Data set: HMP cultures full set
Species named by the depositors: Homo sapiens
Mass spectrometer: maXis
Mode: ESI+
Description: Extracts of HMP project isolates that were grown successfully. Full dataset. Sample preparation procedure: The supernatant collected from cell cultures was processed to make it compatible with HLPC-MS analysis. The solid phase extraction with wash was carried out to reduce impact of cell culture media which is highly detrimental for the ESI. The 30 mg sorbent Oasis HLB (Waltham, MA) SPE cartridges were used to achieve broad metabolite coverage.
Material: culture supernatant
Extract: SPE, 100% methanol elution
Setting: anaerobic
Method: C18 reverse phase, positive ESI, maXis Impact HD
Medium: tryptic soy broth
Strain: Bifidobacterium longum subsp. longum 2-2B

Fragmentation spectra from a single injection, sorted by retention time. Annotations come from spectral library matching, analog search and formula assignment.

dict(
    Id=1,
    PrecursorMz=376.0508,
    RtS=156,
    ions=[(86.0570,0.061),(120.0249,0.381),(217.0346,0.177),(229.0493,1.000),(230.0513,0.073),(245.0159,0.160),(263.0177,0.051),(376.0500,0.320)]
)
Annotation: Not annotated.

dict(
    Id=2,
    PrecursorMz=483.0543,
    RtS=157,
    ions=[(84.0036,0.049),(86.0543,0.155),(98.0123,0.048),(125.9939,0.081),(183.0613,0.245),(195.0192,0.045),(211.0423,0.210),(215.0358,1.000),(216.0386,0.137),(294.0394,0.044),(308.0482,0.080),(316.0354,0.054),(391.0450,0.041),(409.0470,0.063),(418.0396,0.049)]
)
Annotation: Unknown.

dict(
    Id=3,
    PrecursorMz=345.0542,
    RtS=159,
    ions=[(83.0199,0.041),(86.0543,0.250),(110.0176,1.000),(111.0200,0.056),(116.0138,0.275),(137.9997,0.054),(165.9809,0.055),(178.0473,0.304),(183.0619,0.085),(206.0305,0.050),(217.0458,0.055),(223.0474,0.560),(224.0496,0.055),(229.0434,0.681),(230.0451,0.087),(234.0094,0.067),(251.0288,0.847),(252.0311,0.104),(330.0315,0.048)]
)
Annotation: No confident match or formula.

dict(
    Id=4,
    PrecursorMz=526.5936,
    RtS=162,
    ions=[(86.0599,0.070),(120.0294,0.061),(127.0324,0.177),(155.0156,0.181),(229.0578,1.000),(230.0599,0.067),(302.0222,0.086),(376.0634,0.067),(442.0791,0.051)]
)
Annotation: Not annotated.

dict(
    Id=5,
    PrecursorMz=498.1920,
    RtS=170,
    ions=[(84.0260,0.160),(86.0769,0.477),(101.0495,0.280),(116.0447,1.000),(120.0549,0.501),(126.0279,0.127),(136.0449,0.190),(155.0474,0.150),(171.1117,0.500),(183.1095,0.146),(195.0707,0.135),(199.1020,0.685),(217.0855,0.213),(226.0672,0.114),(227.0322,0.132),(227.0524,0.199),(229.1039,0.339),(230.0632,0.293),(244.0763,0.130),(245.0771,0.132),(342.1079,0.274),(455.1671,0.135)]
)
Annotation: Unassigned.

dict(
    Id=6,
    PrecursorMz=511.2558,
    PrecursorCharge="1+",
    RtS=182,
    ions=[(130.0650,0.519,"C9H8N+"),(131.0691,0.047),(227.1185,0.836,"C14H15N2O+"),(228.1194,0.088),(229.1553,0.199,"C11H21N2O3+"),(245.1184,0.059),(255.1135,1.000,"C15H15N2O2+"),(256.1180,0.189),(283.1080,0.402,"C16H15N2O3+"),(284.1139,0.077),(380.1589,0.076,"C21H22N3O4+")]
)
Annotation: C27H35N4O6+; most likely C27H34N4O6 as [M+H]+. No structure assigned.

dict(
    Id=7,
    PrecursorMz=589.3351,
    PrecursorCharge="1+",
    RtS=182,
    ions=[(133.0404,0.070,"C7H5N2O+"),(134.0225,0.090,"C7H4NO2+"),(151.0495,0.313,"C7H7N2O2+"),(152.0324,0.047),(152.0504,0.047),(163.0502,0.143,"C8H7N2O2+"),(184.0749,0.149,"C12H10NO+"),(219.1119,0.224,"C12H15N2O2+"),(220.1165,0.048),(229.1554,0.319,"C11H21N2O3+"),(236.1394,0.330,"C12H18N3O2+"),(237.1371,0.045,"C16H17N2+"),(264.1345,0.296,"C13H18N3O3+"),(265.1421,0.047),(326.2089,1.000),(327.2088,0.158)]
)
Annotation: C29H45N6O7+; most likely C29H44N6O7 as [M+H]+. No structure assigned.

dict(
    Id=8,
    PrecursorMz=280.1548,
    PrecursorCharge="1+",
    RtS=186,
    ions=[(86.0961,1.000,"C5H12N+"),(87.0997,0.048),(97.0655,0.051,"C6H9O+"),(99.0647,0.048),(127.0379,0.043,"C6H7O3+"),(132.1021,0.400,"C6H14NO2+"),(136.0754,0.058,"C8H10NO+"),(210.0232,0.051),(218.1224,0.045),(221.1039,0.068),(234.1485,0.755,"C14H20NO2+"),(278.1478,0.048),(280.1554,0.106,"precursor")]
)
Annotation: Ion formula C15H22NO4+; adduct and structure open.

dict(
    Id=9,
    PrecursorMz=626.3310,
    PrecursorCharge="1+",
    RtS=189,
    ions=[(116.0706,0.157,"C5H10NO2+"),(160.0508,0.265,"C8H6N3O+"),(178.0613,0.281,"C8H8N3O2+"),(183.1498,0.331,"C10H19N2O+"),(184.1529,0.048),(188.0464,0.278,"C11H8O3+•"),(206.0566,0.234),(211.1450,0.659,"C11H19N2O2+"),(212.1473,0.080),(229.1537,0.085,"C11H21N2O3+"),(273.1350,0.893),(274.1392,0.124),(301.1300,0.577),(302.1328,0.107),(326.2078,1.000),(327.2100,0.149),(398.1831,0.773,"C20H24N5O4+"),(399.1856,0.180),(483.2698,0.065),(511.2679,0.205),(512.2714,0.064)]
)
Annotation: C31H44N7O7+; most likely C31H43N7O7 as [M+H]+. No structure assigned. Class: Carboxylic acids and derivatives.

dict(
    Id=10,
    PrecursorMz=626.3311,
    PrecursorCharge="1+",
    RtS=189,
    ions=[(116.0708,0.188,"C5H10NO2+"),(160.0504,0.282,"C8H6N3O+"),(178.0617,0.261),(183.1499,0.412,"C10H19N2O+"),(184.1541,0.047),(188.0453,0.265,"C9H6N3O2+"),(206.0562,0.184,"C9H8N3O3+"),(211.1442,0.741,"C11H19N2O2+"),(212.1478,0.083),(229.1558,0.087),(273.1351,0.913),(274.1381,0.133),(301.1302,0.663),(302.1346,0.108),(326.2083,1.000),(327.2114,0.180),(398.1837,0.840,"C20H24N5O4+"),(399.1860,0.176),(483.2733,0.049),(511.2672,0.226),(512.2695,0.059)]
)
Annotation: C31H44N7O7+; most likely C31H43N7O7 as [M+H]+. No structure assigned.

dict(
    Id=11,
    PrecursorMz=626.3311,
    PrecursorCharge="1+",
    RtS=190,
    ions=[(116.0705,0.228,"C5H10NO2+"),(160.0510,0.265,"C8H6N3O+"),(178.0616,0.219),(183.1501,0.432,"C10H19N2O+"),(188.0455,0.229,"C9H6N3O2+"),(206.0565,0.211),(211.1450,0.720,"C11H19N2O2+"),(212.1485,0.117),(229.1545,0.185,"C11H21N2O3+"),(273.1347,0.892,"C14H17N4O2+"),(274.1367,0.125),(301.1295,0.656),(302.1342,0.133),(326.2075,1.000),(327.2108,0.170),(370.1754,0.060,"C20H24N3O4+"),(398.1824,0.855,"C20H24N5O4+"),(399.1873,0.176),(483.2700,0.077),(511.2670,0.177),(512.2720,0.073)]
)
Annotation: C31H44N7O7+; most likely C31H43N7O7 as [M+H]+. No structure assigned.

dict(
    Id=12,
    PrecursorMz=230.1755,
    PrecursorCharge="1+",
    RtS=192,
    ions=[(86.0955,0.630,"C5H12N+"),(87.0984,0.051),(99.0806,0.152,"C6H11O+"),(132.1017,1.000,"C6H14NO2+"),(133.1009,0.044,"C10H13+"),(181.0962,0.076),(184.1667,0.054)]
)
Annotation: C12H24NO3+; most likely C12H23NO3 as [M+H]+. No structure assigned.

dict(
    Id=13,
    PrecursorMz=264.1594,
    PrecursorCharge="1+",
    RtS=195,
    ions=[(99.0804,0.132,"C6H11O+ (piece *C(=O)CCCCC)"),(120.0807,1.000,"C8H10N+ phenylalanine immonium"),(166.0861,0.656,"C9H12NO2+ (piece *NC(Cc1ccccc1)C(=O)O)"),(167.0908,0.062)]
)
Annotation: Neutral formula C15H21NO3 ([M+H]+); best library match Phe-C6:0, SMILES C(Cc1ccccc1)(NC(=O)CCCCC)C(=O)O.

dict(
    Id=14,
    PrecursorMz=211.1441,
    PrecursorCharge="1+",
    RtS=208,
    ions=[(84.9599,0.022),(86.0959,0.241,"C5H12N+"),(95.0855,0.018,"C7H11+"),(98.0599,0.057,"C5H8NO+"),(108.0690,0.015),(114.0947,0.018),(126.1247,0.025),(138.1259,0.115),(141.0637,0.028),(149.1069,0.018,"C9H13N2+"),(153.0236,0.024),(154.0760,0.050),(156.1566,0.017),(168.1582,0.016),(169.0946,0.015),(183.1446,0.024),(188.0762,0.029),(192.1053,0.039),(193.0711,0.024),(194.1155,0.018,"C11H16NO2+"),(196.1338,0.016),(211.1440,1.000,"precursor")]
)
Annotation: Ion formula C11H19N2O2+; adduct and structure open.
Possible structures for C11H18N2O2 [M+H]+ (probability): Cyclo(proline-leucine), CC(C)CC1NC(=O)C2CCCN2C1=O, p=8%; CCCCC1NC(=O)C2CCCN2C1=O, p=5%; none of these, p=87%

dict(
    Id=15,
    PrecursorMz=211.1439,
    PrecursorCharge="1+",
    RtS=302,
    ions=[(86.0958,0.166,"C5H12N+"),(87.1004,0.026),(98.0600,0.112,"C5H8NO+"),(100.0173,0.016),(114.0902,0.039,"C6H12NO+"),(127.0885,0.027),(127.9801,0.012),(140.1113,0.018),(140.1459,0.017),(146.0903,0.011),(154.0697,0.014),(154.9834,0.017),(155.0828,0.015),(165.0986,0.020),(169.1356,0.015),(174.0008,0.026),(174.9917,0.011),(180.8487,0.018),(182.1317,0.012),(183.1473,0.094,"C10H19N2O+"),(193.1344,0.013,"C11H17N2O+"),(211.1435,1.000,"precursor")]
)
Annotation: Ion formula C11H19N2O2+; adduct and structure open.

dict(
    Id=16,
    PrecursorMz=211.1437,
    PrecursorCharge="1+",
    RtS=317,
    ions=[(84.9805,0.025),(90.9011,0.025),(98.0599,0.092,"C5H8NO+"),(114.0871,0.025),(127.0820,0.025),(128.0614,0.029,"C10H8+•"),(136.0962,0.025),(138.1257,0.021),(139.1285,0.035),(153.0658,0.053,"C7H9N2O2+"),(154.0742,0.161,"C7H10N2O2+•"),(155.0712,0.021),(168.0368,0.030),(175.9346,0.030),(183.1497,0.025,"C10H19N2O+"),(211.1434,1.000,"precursor")]
)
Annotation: Cyclo(proline-leucine), CC(C)CC1NC(=O)C2CCCN2C1=O or a close isomer (C11H18N2O2, [M+H]+). Class: Carboxylic acids and derivatives.
Possible structures for C11H18N2O2 [M+H]+ (probability): Cyclo(proline-leucine), CC(C)CC1NC(=O)C2CCCN2C1=O, p=43%; CCCCC1NC(=O)C2CCCN2C1=O, p=10%; none of these, p=47%

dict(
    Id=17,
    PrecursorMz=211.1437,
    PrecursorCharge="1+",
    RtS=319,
    ions=[(86.0951,0.215,"C5H12N+"),(98.0594,0.081,"C5H8NO+"),(99.0632,0.030),(109.1013,0.018,"C8H13+"),(114.0922,0.064,"C6H12NO+"),(118.0008,0.031),(125.9874,0.024),(127.0858,0.020,"C6H11N2O+"),(138.1259,0.014),(141.0999,0.034),(144.9733,0.012),(151.0510,0.019),(154.0727,0.022,"C7H10N2O2+•"),(165.1416,0.034),(168.8782,0.020),(169.0781,0.022),(170.9646,0.024),(183.1475,0.053,"C10H19N2O+"),(183.9879,0.018),(184.1530,0.028),(191.9923,0.018),(211.1448,1.000,"precursor")]
)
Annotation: Ion formula C11H19N2O2+; adduct and structure open.
Possible structures for C11H18N2O2 [M+H]+ (probability): CCCCC1NC(=O)C2CCCN2C1=O, p=14%; Cyclo(proline-leucine), CC(C)CC1NC(=O)C2CCCN2C1=O, p=13%; none of these, p=73%

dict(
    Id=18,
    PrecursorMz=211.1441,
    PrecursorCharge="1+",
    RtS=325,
    ions=[(84.0824,0.029),(84.9610,0.024),(86.0958,0.193,"C5H12N+"),(98.0446,0.046),(98.0604,0.057,"C5H8NO+"),(130.0627,0.034),(130.9996,0.024),(138.1275,0.137,"C9H16N+"),(140.1449,0.044),(153.1293,0.038),(154.0466,0.044),(154.0714,0.025),(155.1520,0.055),(167.1543,0.019,"C10H19N2+"),(171.0126,0.023),(171.0247,0.024),(183.1473,0.092,"C10H19N2O+"),(184.1557,0.017),(186.9878,0.027),(211.1448,1.000,"precursor")]
)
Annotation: Ion formula C11H19N2O2+; adduct and structure open. Class: Carboxylic acids and derivatives.
Possible structures for C11H18N2O2 [M+H]+ (probability): Cyclo(proline-leucine), CC(C)CC1NC(=O)C2CCCN2C1=O, p=12%; CCCCC1NC(=O)C2CCCN2C1=O, p=6%; none of these, p=82%

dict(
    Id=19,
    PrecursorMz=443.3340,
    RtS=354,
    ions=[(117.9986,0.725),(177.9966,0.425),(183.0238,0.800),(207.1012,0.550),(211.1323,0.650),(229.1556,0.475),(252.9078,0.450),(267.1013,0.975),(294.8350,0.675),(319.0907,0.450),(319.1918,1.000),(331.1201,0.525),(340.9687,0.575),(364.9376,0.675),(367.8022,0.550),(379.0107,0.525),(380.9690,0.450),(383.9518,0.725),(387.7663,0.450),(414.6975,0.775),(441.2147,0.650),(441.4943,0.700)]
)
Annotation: Unknown.

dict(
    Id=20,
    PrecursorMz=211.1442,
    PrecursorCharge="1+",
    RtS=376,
    ions=[(80.8875,0.037),(84.9568,0.047),(86.0960,0.206,"C5H12N+"),(87.0969,0.051),(98.0597,0.096,"C5H8NO+"),(115.0751,0.071,"C6H11O2+"),(115.0954,0.045),(121.9139,0.060),(126.0815,0.022),(127.0843,0.040),(138.1267,0.110,"C9H16N+"),(152.0723,0.042),(155.0808,0.037,"C7H11N2O2+"),(168.1422,0.080),(170.0985,0.051),(177.0054,0.043),(180.1219,0.033),(183.1476,0.100,"C10H19N2O+"),(211.1449,1.000,"precursor")]
)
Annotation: Ion formula C11H19N2O2+; adduct and structure open. Class: Carboxylic acids and derivatives.
Possible structures for C11H18N2O2 [M+H]+ (probability): Cyclo(proline-leucine), CC(C)CC1NC(=O)C2CCCN2C1=O, p=10%; CCCCC1NC(=O)C2CCCN2C1=O, p=4%; none of these, p=86%

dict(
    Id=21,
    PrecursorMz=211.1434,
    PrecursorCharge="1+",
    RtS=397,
    ions=[(83.0702,0.034),(86.0952,0.129,"C5H12N+"),(98.0588,0.129,"C5H8NO+"),(99.1178,0.041),(125.0699,0.041,"C6H9N2O+"),(143.1181,0.024,"C7H15N2O+"),(152.0679,0.034),(155.0768,0.038),(167.0539,0.053),(183.1494,0.087,"C10H19N2O+"),(188.8925,0.029),(209.1509,0.026),(211.1428,1.000,"precursor")]
)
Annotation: C11H19N2O2+; most likely C11H18N2O2 as [M+H]+. No structure assigned. Class: Carboxylic acids and derivatives.
Possible structures for C11H18N2O2 [M+H]+ (probability): Cyclo(proline-leucine), CC(C)CC1NC(=O)C2CCCN2C1=O, p=16%; none of these, p=84%

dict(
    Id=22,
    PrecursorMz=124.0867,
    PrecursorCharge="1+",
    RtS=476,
    ions=[(83.0596,0.053,"C4H7N2+"),(107.0582,0.016),(116.9792,0.018),(124.0867,1.000,"precursor")]
)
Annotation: Ion formula C6H10N3+; adduct and structure open.

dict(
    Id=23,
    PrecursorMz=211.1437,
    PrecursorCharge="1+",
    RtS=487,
    ions=[(86.0965,0.216,"C5H12N+"),(96.0804,0.033,"C6H10N+"),(114.0899,0.102,"C6H12NO+"),(124.0663,0.053),(135.0779,0.036),(151.9429,0.030),(166.1236,0.036),(183.1449,0.023),(184.0822,0.033),(188.9288,0.038),(211.1440,1.000,"precursor")]
)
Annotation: C11H19N2O2+; most likely C11H18N2O2 as [M+H]+. No structure assigned. Class: Carboxylic acids and derivatives.
Possible structures for C11H18N2O2 [M+H]+ (probability): Cyclo(proline-leucine), CC(C)CC1NC(=O)C2CCCN2C1=O, p=37%; CCCCC1NC(=O)C2CCCN2C1=O, p=4%; none of these, p=59%
